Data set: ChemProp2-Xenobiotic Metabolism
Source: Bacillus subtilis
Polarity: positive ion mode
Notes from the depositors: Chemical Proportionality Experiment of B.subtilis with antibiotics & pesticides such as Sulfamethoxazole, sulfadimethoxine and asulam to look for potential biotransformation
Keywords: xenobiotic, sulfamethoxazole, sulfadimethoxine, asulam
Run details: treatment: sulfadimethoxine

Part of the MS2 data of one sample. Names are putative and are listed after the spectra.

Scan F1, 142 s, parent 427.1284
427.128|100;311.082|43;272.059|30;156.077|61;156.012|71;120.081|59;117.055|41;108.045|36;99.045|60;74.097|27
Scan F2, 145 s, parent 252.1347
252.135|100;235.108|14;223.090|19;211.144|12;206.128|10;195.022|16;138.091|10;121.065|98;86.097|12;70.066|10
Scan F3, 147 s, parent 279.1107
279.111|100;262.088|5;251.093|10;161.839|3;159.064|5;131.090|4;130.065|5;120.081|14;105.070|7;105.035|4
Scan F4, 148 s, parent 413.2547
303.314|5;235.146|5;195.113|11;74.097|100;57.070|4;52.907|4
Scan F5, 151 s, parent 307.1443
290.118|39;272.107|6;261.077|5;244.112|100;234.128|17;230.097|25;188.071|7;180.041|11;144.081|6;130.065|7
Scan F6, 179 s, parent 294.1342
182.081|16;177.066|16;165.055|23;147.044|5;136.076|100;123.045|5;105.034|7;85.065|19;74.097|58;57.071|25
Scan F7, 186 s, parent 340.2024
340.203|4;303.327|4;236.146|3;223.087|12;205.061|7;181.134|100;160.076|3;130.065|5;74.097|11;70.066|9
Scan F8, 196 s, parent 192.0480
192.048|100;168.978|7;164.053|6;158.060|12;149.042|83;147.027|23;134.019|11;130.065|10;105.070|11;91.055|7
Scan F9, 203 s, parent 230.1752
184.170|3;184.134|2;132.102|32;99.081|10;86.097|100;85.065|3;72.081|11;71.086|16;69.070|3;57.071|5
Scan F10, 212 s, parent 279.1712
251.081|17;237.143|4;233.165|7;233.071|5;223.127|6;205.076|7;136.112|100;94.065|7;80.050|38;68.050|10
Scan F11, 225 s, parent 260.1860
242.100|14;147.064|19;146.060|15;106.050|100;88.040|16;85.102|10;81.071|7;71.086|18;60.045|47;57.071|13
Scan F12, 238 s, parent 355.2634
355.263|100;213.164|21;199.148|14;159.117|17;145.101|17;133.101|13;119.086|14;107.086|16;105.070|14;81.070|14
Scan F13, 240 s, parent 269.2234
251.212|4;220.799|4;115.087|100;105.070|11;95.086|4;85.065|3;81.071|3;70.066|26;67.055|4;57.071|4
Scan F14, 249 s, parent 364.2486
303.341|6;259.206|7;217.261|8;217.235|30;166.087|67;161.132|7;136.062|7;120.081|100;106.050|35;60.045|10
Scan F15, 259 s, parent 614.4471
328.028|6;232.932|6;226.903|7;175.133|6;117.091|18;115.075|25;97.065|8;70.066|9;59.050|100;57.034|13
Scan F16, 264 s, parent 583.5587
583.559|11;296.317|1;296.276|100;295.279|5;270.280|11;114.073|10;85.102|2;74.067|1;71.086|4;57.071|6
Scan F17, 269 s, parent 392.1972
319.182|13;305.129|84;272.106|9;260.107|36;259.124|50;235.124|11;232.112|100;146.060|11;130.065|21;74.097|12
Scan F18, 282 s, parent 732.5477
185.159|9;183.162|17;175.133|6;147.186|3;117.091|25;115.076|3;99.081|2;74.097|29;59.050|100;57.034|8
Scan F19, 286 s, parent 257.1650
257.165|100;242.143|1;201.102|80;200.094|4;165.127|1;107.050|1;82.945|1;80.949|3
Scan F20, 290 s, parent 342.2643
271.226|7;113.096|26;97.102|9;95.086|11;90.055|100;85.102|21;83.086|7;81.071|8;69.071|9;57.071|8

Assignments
F1 (427.1284): Likely formula C17H22N4O7S ([M+H]+, ion C17H23N4O7S+). Class: Benzene and substituted derivatives. (p = 0.90).
Chance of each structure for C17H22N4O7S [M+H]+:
  COc1cc(NS(=O)(=O)c2ccc(NC3CC(O)C(CO)O3)cc2)nc(OC)n1 (in silico), p=0.12
  not listed, p=0.88
Peak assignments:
  427.128 C17H23N4O7S+ (precursor)
  311.082 C12H15N4O4S+
  272.059 C11H14NO5S+
  156.077 C6H10N3O2+
  156.012 C6H6NO2S+
  120.081 C8H10N+
  117.055 C5H9O3+
  108.045 C6H6NO+
  99.045 C5H7O2+
  74.097 C4H12N+
F2 (252.1347): Likely formula C12H17N3O3 ([M+H]+, ion C12H18N3O3+).
Peak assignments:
  252.135 C12H18N3O3+ (precursor)
  235.108 C12H15N2O3+ (loss of NH3)
  138.091 C8H12NO+
  121.065 C8H9O+
  86.097 C5H12N+
  70.066 C4H8N+
F3 (279.1107): The ion is C15H16N2NaO2+. This ion alone may not settle the call.
Peak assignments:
  279.111 C15H16N2NaO2+ (precursor)
  251.093 C14H14NNaO2+•
  130.065 C9H8N+
  120.081 C8H10N+
  105.070 C8H9+
  105.035 C7H5O+
F4 (413.2547): No confident match or formula.
F5 (307.1443): The ion is C19H19N2O2+. (p = 1.00).
Peak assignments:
  290.118 C19H16NO2+ (loss of NH3)
  272.107 C19H14NO+ (loss of H2O + NH3)
  244.112 C18H14N+ (loss of CH5NO2)
  234.128 C17H16N+ (loss of C2H3NO2)
  230.097 C17H12N+ (loss of C2H7NO2)
  188.071 C11H10NO2+
  144.081 C10H10N+
  130.065 C9H8N+
F6 (294.1342): Likely formula C15H19NO5 ([M+H]+, ion C15H20NO5+). Class: Carboxylic acids and derivatives.
Peak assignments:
  182.081 C9H12NO3+
  165.055 C9H9O3+
  147.044 C9H7O2+
  136.076 C8H10NO+
  123.045 C7H7O2+
  105.034 C7H5O+
  85.065 C5H9O+
  74.097 C4H12N+
  57.071 C4H9+
F7 (340.2024): Best ion formula, uncertain: C20H26N3O2+. (p = 0.58).
Peak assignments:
  340.203 C20H26N3O2+ (precursor)
  223.087 C14H11N2O+
  181.134 C10H17N2O+
  130.065 C9H8N+
  74.097 C4H12N+
  70.066 C4H8N+
F8 (192.0480): Likely formula C10H9NOS ([M+H]+, ion C10H10NOS+). (p = 0.94).
Peak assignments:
  192.048 C10H10NOS+ (precursor)
  164.053 C9H10NS+ (loss of CO)
  158.060 C10H8NO+ (loss of H2S)
  149.042 C9H9S+ (loss of HNCO)
  147.027 C9H7S+ (loss of CH3NO)
  134.019 C8H6S+•
  130.065 C9H8N+ (loss of CH2OS)
  105.070 C8H9+ (loss of C2HNOS)
  91.055 C7H7+
F9 (230.1752): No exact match. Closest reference: Leu-C7:0, CCCCCCC(=O)NC(CC(C)C)C(=O)O ([M+H]+ 244.1907), shifted by -14.0157 (-CH2). Formula C12H23NO3, [M+H]+. Reads as one CH2 fewer (demethylated form or lower homolog).
Peak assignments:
  184.170 C11H22NO+ (loss of CH2O2)
  132.102 C6H14NO2+ (loss of C6H10O)
  99.081 C6H11O+
  86.097 C5H12N+
  72.081 C4H10N+
  71.086 C5H11+
  69.070 C5H9+
  57.071 C4H9+
F10 (279.1712): Likely formula C15H22N2O3 ([M+H]+, ion C15H23N2O3+). Class: Carboxylic acids and derivatives. (p = 0.96).
Chance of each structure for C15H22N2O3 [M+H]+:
  CC(C)CC(C(=O)N1CCCC1C(=O)O)n1cccc1 (in silico), p=0.11
  not listed, p=0.89
Peak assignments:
  233.165 C14H21N2O+ (loss of CH2O2)
  136.112 C9H14N+
  94.065 C6H8N+
  80.050 C5H6N+
  68.050 C4H6N+
F11 (260.1860): The ion is C13H26NO4+. Class: Carboxylic acids and derivatives. (p = 1.00).
Peak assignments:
  106.050 C3H8NO3+
  88.040 C3H6NO2+
  85.102 C6H13+
  81.071 C6H9+
  71.086 C5H11+
  60.045 C2H6NO+
  57.071 C4H9+
F12 (355.2634): The ion is C24H35O2+. Class: Steroids and steroid derivatives.
Peak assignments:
  355.263 C24H35O2+ (precursor)
  213.164 C16H21+
  199.148 C15H19+
  159.117 C12H15+
  145.101 C11H13+
  133.101 C10H13+
  119.086 C9H11+
  107.086 C8H11+
  105.070 C8H9+
  81.070 C6H9+
F13 (269.2234): Best ion formula, uncertain: C15H29N2O2+.
Peak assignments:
  115.087 C5H11N2O+
  105.070 C8H9+
  70.066 C4H8N+
  57.071 C4H9+
F14 (364.2486): Likely formula C21H33NO4 ([M+H]+, ion C21H34NO4+).
Chance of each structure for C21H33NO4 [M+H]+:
  2-(12-hydroxydodecanoylamino)-3-phenylpropanoic acid, O=C(CCCCCCCCCCCO)NC(Cc1ccccc1)C(=O)O, p=0.08
  not listed, p=0.92
Peak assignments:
  259.206 C18H27O+
  166.087 C9H12NO2+
  161.132 C12H17+
  120.081 C8H10N+
  106.050 C3H8NO3+
  60.045 C2H6NO+
F15 (614.4471): Likely formula C30H60O11 ([M+NH4]+, ion C30H64NO11+). Class: Organooxygen compounds. (p = 0.94).
Chance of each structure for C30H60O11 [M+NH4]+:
  CC(O)COC(C)COC(C)COC(C)COC(C)COC(C)COC(C)COC(C)COC(C)COCC1CO1 (in silico), p=0.16
  CC(CO)OCC(C)OCC(C)OCC(C)OCC(C)OCC(C)OCC(C)OCC(C)OCC(C)OCC1CO1 (in silico), p=0.06
  not listed, p=0.78
Peak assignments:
  175.133 C9H19O3+
  117.091 C6H13O2+
  115.075 C6H11O2+
  97.065 C6H9O+
  59.050 C3H7O+
  57.034 C3H5O+
F16 (583.5587): Unassigned.
F17 (392.1972): Likely formula C23H25N3O3 ([M+H]+, ion C23H26N3O3+).
Peak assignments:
  319.182 C21H23N2O+ (loss of C2H3NO2)
  305.129 C19H17N2O2+ (loss of C4H9NO)
  260.107 C18H14NO+
  259.124 C18H15N2+
  235.124 C16H15N2+
  232.112 C17H14N+
  146.060 C9H8NO+
  130.065 C9H8N+
  74.097 C4H12N+
F18 (732.5477): The ion is C36H78NO13+. Class: Organooxygen compounds.
Peak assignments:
  175.133 C9H19O3+
  117.091 C6H13O2+
  59.050 C3H7O+
  57.034 C3H5O+
F19 (257.1650): Likely formula C16H20N2O ([M+H]+, ion C16H21N2O+). (p = 0.85).
Peak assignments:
  257.165 C16H21N2O+ (precursor)
  201.102 C12H13N2O+ (loss of C4H8)
F20 (342.2643): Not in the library, but it fragments like FA 16:2 amide of alanine offset by +18.0106 = +H2O. Ion formula C19H36NO4+. Reads as water added: a hydrated form, or a less dehydrated ion of the same compound. The formula is firmer than the structure.
Peak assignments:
  113.096 C7H13O+
  97.102 C7H13+
  95.086 C7H11+
  90.055 C3H8NO2+
  83.086 C6H11+
  81.071 C6H9+
  69.071 C5H9+
  57.071 C4H9+
